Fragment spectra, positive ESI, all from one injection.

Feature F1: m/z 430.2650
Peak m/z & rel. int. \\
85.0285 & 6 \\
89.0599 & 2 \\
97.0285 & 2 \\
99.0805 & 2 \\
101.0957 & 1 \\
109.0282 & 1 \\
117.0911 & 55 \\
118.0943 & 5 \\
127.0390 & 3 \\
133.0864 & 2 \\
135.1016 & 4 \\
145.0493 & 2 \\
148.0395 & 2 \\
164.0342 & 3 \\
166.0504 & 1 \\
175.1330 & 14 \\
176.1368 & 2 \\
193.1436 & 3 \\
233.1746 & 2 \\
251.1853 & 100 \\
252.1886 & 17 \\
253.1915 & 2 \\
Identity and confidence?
C18H40NO10+; most likely C18H36O10 as [M+NH4]+. No structure assigned. (p = 0.97). RT = 2.2 min.
Peak assignments: 85.0285 = C4H5O2+; 117.0911 = C6H13O2+; 135.1016 = C6H15O3+; 175.1330 = C9H19O3+; 251.1853 = C12H27O5+

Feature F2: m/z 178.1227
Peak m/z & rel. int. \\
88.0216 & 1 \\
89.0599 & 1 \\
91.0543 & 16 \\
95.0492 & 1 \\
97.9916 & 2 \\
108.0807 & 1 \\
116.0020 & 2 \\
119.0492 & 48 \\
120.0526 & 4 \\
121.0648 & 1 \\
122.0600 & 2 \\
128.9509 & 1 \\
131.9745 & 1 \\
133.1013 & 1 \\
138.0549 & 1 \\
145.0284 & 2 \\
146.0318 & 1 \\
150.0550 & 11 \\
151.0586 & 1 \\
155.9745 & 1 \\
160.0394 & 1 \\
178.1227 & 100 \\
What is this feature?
Composition C11H16NO+; not identified further. (p = 0.96). RT = 2.3 min.
Peak assignments: 91.0543 = C7H7+ loss of C4H9NO; 119.0492 = C8H7O+ loss of C3H9N; 178.1227 = C11H16NO+ (precursor)

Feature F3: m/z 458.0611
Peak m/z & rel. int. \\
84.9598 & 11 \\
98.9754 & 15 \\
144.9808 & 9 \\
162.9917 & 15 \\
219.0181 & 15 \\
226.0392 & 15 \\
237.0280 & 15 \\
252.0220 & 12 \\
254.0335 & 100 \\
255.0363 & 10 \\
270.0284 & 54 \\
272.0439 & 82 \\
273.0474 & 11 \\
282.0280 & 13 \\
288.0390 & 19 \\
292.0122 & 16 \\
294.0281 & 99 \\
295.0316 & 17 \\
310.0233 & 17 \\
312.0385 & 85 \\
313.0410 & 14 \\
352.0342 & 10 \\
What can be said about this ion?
No annotation. RT = 2.2 min

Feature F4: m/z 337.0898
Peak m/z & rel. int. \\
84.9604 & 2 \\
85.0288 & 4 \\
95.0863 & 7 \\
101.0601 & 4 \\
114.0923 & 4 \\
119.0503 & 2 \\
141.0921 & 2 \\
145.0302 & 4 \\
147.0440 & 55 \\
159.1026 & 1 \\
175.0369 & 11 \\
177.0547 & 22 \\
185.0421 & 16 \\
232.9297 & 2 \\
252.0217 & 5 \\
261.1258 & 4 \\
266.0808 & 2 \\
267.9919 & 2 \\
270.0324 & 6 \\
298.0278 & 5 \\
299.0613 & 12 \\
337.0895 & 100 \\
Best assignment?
C14H18NaO8+; most likely C14H18O8 as [M+Na]+. No structure assigned. (p = 0.92). RT = 2.2 min.
Peak assignments: 85.0288 = C4H5O2+; 95.0863 = C7H11+; 101.0601 = C5H9O2+; 147.0440 = C9H7O2+; 175.0369 = C8H8NaO3+; 177.0547 = C10H9O3+; 185.0421 = C6H10NaO5+; 337.0895 = C14H18NaO8+ (precursor)

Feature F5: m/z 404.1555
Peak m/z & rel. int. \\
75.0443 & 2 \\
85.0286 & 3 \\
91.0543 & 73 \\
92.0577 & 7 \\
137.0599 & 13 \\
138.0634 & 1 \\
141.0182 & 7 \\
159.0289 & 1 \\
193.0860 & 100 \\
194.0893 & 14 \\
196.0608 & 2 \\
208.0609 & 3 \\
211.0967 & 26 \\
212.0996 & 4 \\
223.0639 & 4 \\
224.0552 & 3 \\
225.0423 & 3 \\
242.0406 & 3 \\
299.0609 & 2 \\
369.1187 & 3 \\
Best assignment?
C17H26NO10+; most likely C17H22O10 as [M+NH4]+. No structure assigned. Likely class: Organooxygen compounds. (p = 0.99). RT = 2.3 min.
Candidates for C17H22O10 [M+NH4]+, with the chance of each: 7% O=C(Cc1ccccc1)OCC(CO)OC1OC(C(=O)O)C(O)C(O)C1O (in silico); 4% O=C(Cc1ccccc1)OCC(O)COC1OC(C(=O)O)C(O)C(O)C1O (in silico); 89% none of these
Peak assignments: 91.0543 = C7H7+; 137.0599 = C8H9O2+; 141.0182 = C6H5O4+; 193.0860 = C11H13O3+; 211.0967 = C11H15O4+

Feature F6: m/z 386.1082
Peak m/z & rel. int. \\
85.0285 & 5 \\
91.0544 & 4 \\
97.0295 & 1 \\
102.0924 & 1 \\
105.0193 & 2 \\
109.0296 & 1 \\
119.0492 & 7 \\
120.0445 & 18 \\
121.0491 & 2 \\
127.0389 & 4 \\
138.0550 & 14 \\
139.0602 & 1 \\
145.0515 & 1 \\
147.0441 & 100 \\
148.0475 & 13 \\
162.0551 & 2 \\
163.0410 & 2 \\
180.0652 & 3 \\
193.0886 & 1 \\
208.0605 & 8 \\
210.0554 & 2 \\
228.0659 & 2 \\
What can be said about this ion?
Composition C16H20NO10+; not identified further. (p = 0.99). RT = 2.3 min.
Candidates, with the chance of each: 18% COC(=O)C(O)(CC(=O)O)C(OC(=O)C=Cc1ccc(O)cc1)C(=O)O as [M+NH4]+; 13% Nc1ccccc1C(=O)OC1OC(COC(=O)CC(=O)O)C(O)C(O)C1O as [M+H]+ (in silico); 69% none of these
Peak assignments: 85.0285 = C4H5O2+; 91.0544 = C7H7+; 119.0492 = C8H7O+; 147.0441 = C9H7O2+; 208.0605 = C10H10NO4+

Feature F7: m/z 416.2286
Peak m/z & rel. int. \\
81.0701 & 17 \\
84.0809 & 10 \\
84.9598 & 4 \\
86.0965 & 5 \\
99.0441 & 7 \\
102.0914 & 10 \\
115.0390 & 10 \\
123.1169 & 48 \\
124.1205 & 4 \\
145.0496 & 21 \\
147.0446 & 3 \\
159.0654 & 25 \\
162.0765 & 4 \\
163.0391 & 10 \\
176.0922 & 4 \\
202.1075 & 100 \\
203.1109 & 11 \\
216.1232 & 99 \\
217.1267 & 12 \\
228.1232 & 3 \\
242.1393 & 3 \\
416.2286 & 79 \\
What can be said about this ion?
C20H34NO8+; most likely C20H33NO8 as [M+H]+. No structure assigned. (p = 0.95). RT = 2.2 min.
Peak assignments: 81.0701 = C6H9+; 84.0809 = C5H10N+; 86.0965 = C5H12N+; 99.0441 = C5H7O2+; 102.0914 = C5H12NO+; 115.0390 = C5H7O3+; 123.1169 = C9H15+; 145.0496 = C6H9O4+; 159.0654 = C7H11O4+; 163.0391 = C9H7O3+; 202.1075 = C9H16NO4+; 216.1232 = C10H18NO4+; 416.2286 = C20H34NO8+ (precursor)

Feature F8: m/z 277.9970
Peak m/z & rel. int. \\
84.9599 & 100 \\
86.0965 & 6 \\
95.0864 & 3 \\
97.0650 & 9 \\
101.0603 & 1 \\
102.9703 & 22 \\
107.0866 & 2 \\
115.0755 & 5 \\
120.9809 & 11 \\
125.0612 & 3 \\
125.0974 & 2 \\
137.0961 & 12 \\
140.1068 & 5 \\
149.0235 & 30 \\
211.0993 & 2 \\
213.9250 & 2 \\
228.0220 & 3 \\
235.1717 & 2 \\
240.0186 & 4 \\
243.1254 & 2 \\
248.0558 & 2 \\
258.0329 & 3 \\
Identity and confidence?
No annotation. RT = 2.2 min

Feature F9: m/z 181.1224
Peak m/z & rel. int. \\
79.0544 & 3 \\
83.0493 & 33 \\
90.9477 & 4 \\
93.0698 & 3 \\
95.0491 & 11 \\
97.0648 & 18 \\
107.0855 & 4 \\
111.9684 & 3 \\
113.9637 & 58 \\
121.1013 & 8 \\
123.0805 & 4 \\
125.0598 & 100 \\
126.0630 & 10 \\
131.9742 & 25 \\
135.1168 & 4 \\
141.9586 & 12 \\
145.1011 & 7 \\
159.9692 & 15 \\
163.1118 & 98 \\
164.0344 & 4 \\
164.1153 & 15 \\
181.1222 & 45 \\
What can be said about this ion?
C11H17O2+; most likely C11H16O2 as [M+H]+. No structure assigned. (p = 0.93). RT = 2.3 min.
Peak assignments: 83.0493 = C5H7O+ loss of C6H10O; 95.0491 = C6H7O+ loss of C5H10O; 97.0648 = C6H9O+ loss of C5H8O; 125.0598 = C7H9O2+ loss of C4H8; 145.1011 = C11H13+ loss of 2 H2O; 163.1118 = C11H15O+ loss of H2O; 181.1222 = C11H17O2+ (precursor)

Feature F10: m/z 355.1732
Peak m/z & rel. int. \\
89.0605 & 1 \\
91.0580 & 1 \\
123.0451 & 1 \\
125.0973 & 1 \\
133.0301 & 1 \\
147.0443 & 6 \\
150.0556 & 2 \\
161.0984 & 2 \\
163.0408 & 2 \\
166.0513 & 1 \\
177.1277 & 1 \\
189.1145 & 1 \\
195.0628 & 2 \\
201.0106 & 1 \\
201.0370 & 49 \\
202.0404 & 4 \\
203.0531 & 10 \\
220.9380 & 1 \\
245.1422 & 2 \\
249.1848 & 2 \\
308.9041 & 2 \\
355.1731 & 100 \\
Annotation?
C16H28NaO7+; most likely C16H28O7 as [M+Na]+. No structure assigned. (p = 0.95). RT = 2.3 min.
Peak assignments: 147.0443 = C9H7O2+; 195.0628 = C8H12NaO4+; 201.0370 = C6H10NaO6+; 203.0531 = C6H12NaO6+; 355.1731 = C16H28NaO7+ (precursor)

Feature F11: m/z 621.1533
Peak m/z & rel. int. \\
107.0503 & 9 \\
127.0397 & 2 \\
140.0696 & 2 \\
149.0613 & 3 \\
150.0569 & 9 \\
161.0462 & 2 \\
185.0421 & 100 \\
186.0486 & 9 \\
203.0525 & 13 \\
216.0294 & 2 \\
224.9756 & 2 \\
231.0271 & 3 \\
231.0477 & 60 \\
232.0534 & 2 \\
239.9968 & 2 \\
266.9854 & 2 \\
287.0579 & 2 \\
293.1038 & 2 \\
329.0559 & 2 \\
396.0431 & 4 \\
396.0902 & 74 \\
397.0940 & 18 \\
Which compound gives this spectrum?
No annotation. RT = 2.2 min

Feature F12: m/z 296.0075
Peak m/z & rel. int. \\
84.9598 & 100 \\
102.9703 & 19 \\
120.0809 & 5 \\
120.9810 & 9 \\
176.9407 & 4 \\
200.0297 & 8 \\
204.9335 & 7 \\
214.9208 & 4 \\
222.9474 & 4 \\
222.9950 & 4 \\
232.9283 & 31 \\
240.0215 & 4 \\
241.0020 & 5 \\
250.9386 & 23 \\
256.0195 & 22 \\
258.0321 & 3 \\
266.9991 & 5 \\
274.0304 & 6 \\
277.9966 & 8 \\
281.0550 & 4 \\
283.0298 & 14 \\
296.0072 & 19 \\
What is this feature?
Unknown. RT = 2.2 min

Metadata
Species: Zea mays with Bacillus subtilis
Mass spectrometer: Q-Exactive
Preparation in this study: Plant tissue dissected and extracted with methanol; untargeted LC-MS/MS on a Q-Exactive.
Material: corn plant tissue
Extract: methanol
Treatment: Bacillus subtilis inoculation
Project: Corn-Bacillus Interaction V
MassIVE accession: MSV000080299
